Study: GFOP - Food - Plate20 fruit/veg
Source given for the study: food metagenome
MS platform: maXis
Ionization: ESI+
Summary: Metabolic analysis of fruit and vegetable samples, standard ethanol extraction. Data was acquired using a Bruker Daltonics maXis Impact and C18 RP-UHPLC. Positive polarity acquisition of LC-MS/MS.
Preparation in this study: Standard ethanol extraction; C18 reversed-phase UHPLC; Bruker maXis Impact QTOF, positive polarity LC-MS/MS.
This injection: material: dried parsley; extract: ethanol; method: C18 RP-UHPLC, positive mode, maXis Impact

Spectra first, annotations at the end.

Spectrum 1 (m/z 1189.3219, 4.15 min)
651.158:35 596.171:83 595.165:296 463.124:68[C22H23O11+] 303.075:36 302.075:171 301.070:999[C16H13O6+] 272.065:23 271.059:98[C15H11O5+]
Spectrum 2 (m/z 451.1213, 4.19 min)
451.121:999[precursor] 408.134:206 407.132:826[C18H24NaO9+ (CO2 lost)] 399.093:35[C17H19O11+ (C2H5Na lost)] 367.091:32 366.124:68 366.093:135 365.121:353 287.057:54 271.044:91[C11H11O8+] 237.024:36[C7H9O9+] 227.053:102[C8H12NaO6+] 219.017:46 203.069:148[C12H11O3+] 181.086:55[C10H13O3+] 162.027:37 140.046:33 127.040:34
Spectrum 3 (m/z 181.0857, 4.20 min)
153.053:74[C8H9O3+ (C2H4 lost)] 141.053:55 140.046:848[C7H8O3+•] 125.023:999[C6H5O3+ (C4H8 lost)] 121.063:50 107.013:118 105.044:115 103.055:274[C8H7+ (C2H6O3 lost)] 97.028:215[C5H5O2+ (C5H8O lost)] 91.055:142[C7H7+ (C3H6O3 lost)] 72.081:209
Spectrum 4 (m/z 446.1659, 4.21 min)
407.130:223 231.047:210 182.086:130 181.085:999[C10H13O3+] 159.029:488[C6H7O5+] 153.054:118[C8H9O3+] 149.060:378[C9H9O2+] 145.049:266[C6H9O4+] 140.046:308[C7H8O3+•] 129.017:113[C5H5O4+] 127.039:585[C6H7O3+] 121.065:135[C8H9O+] 109.028:266[C6H5O2+] 105.018:132[C3H5O4+] 99.044:204[C5H7O2+] 97.028:130[C5H5O2+] 87.006:108 85.028:181[C4H5O2+]
Spectrum 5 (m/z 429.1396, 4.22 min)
247.098:92 231.051:183[C9H11O7+] 205.088:90 181.086:999[C10H13O3+] 159.029:710[C6H7O5+] 153.054:152[C8H9O3+] 149.059:285[C9H9O2+] 145.050:452[C6H9O4+] 140.047:344[C7H8O3+•] 129.016:146 127.039:759[C6H7O3+] 121.064:246[C8H9O+] 109.028:411[C6H5O2+] 105.019:204[C3H5O4+] 99.043:91 97.028:227[C5H5O2+] 87.009:148 85.029:338
Spectrum 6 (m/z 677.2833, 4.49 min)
628.248:212 627.243:438[C34H35N4O8+ (CH6O2 lost)] 609.230:90 585.235:97[C32H33N4O7+ (C3H8O3 lost)] 475.170:145 474.165:478[C26H24N3O6+] 462.166:159[C25H24N3O6+] 456.152:78 432.156:52[C24H22N3O5+] 326.123:58 325.116:230[C18H17N2O4+] 303.133:108[C16H19N2O4+] 301.070:296 285.123:142[C16H17N2O3+] 272.063:196 271.060:999 204.066:139[C11H10NO3+] 166.086:119[C9H12NO2+]
Spectrum 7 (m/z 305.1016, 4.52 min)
305.102:81[precursor] 204.037:102 203.033:999[C11H7O4+] 175.038:27[C10H7O3+] 159.044:56[C10H7O2+] 147.044:146[C9H7O2+] 131.049:39[C9H7O+]
Spectrum 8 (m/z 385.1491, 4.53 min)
271.098:94 205.072:120 188.065:96 187.060:999[C8H11O5+] 182.089:56 181.086:585[C10H13O3+] 153.053:111[C8H9O3+] 149.059:207[C9H9O2+] 145.049:195[C6H9O4+] 140.047:227[C7H8O3+•] 127.038:729[C6H7O3+] 121.064:85[C8H9O+] 109.028:488[C6H5O2+] 103.038:48[C4H7O3+] 99.043:135[C5H7O2+] 97.029:216[C5H5O2+] 85.028:192[C4H5O2+] 81.034:204[C5H5O+]
Spectrum 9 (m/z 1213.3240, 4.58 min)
609.171:42 608.169:190 607.166:607 476.127:32 475.123:125[C23H23O11+] 272.063:158 271.060:999[C15H11O5+]
Spectrum 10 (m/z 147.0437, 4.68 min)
147.043:121[precursor] 129.043:48 121.044:43 120.052:49 119.050:422[C8H7O+ (CO lost)] 118.041:25 101.038:38 92.059:90 91.054:999[C7H7+ (C2O2 lost)] 65.039:83[C5H5+ (C4H2O2 lost)]
Spectrum 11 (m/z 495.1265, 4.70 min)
495.125:362[precursor] 383.059:25 349.087:34 332.083:183 331.080:999 315.082:23 309.100:34 257.033:46 239.018:29 221.014:33 187.037:71[C9H8NaO3+] 167.032:30 165.052:25 149.049:24 148.049:123 147.044:983[C9H7O2+] 119.049:77[C8H7O+] 97.028:32
Spectrum 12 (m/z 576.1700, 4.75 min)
417.079:45[C20H17O10+] 396.102:32 395.098:121 373.088:50 291.084:23 165.054:44[C9H9O3+] 148.047:116 147.043:999[C9H7O2+] 127.038:49[C6H7O3+] 119.048:28

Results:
1 (1189.3219): Composition C54H61O30+; not identified further. Confidence 0.95.
2 (451.1213): C19H24NaO11+; most likely C19H24O11 as [M+Na]+. No structure assigned. Confidence 0.92.
3 (181.0857): C10H13O3+; most likely C10H12O3 as [M+H]+. No structure assigned. Confidence 0.98.
4 (446.1659): C19H28NO11+; most likely C19H24O11 as [M+NH4]+. No structure assigned. Confidence 0.94.
Structure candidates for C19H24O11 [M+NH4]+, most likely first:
- C=CCc1cc(OC)c(O)c(OC2OC(COC(=O)CC(=O)O)C(O)C(O)C2O)c1 (in silico): 0.11
- none of these: 0.89
5 (429.1396): C19H25O11+; most likely C19H24O11 as [M+H]+. No structure assigned. Confidence 0.99.
6 (677.2833): C35H41N4O10+; most likely C35H40N4O10 as [M+H]+. No structure assigned. Class: Tetrapyrroles and derivatives. Confidence 0.94.
Structure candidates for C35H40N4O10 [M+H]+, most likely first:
- Ep-PxB-3, COC(=O)C1C(=O)c2c([nH]c(Cc3[nH]c(C=O)c(C)c3CCO)c2C)C1c1[nH]c(C=C2NC(=O)C(C(O)CO)=C2C)c(C)c1CCC(=O)O (in silico): 0.11
- none of these: 0.89
7 (305.1016): [M+H]+ of Oxypeucedanin (C16H16O6); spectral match. CC(C)(O)C(O)COc1c2ccoc2cc2oc(=O)ccc12
8 (385.1491): C18H25O9+; most likely C18H24O9 as [M+H]+. No structure assigned.
9 (1213.3240): Composition C56H61O30+; not identified further.
10 (147.0437): Composition C9H7O2+; not identified further. Possibly formed in the source. May be an in-source fragment of 11.
11 (495.1265): O=C(C=Cc1ccc(O)cc1)OCC1OC(OC(=O)C=Cc2ccc(O)cc2)C(O)C(O)C1O or a close isomer (C24H24O10, [M+Na]+).
Structure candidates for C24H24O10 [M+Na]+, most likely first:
- O=C(C=Cc1ccc(O)cc1)OC1OC(CO)C(O)C(OC(=O)C=Cc2ccc(O)cc2)C1O (in silico): 0.09
- O=C(C=Cc1ccc(O)cc1)OC1OC(CO)C(O)C(O)C1OC(=O)C=Cc1ccc(O)cc1 (in silico): 0.08
- O=C(C=Cc1ccc(O)cc1)OCC1OC(OC(=O)C=Cc2ccc(O)cc2)C(O)C(O)C1O: 0.08
- O=C(C=Cc1ccc(O)cc1)OC1OC(CO)C(OC(=O)C=Cc2ccc(O)cc2)C(O)C1O: 0.08
- O=CC(OC(=O)C=Cc1ccc(O)cc1)C(OC(=O)C=Cc1ccc(O)cc1)C(O)C(O)CO: 0.04
- none of these: 0.63
12 (576.1700): C27H30NO13+; most likely C27H26O13 as [M+NH4]+. No structure assigned. Confidence 0.99.
Structure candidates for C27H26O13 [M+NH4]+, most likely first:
- O=C(O)CC(=O)OCC1OC(OC(=O)C=Cc2ccc(O)cc2)C(O)C(OC(=O)C=Cc2ccc(O)cc2)C1O (in silico): 0.13
- O=C(O)CC(=O)OCC1OC(OC(=O)C=Cc2ccc(O)cc2)C(OC(=O)C=Cc2ccc(O)cc2)C(O)C1O (in silico): 0.04
- none of these: 0.83
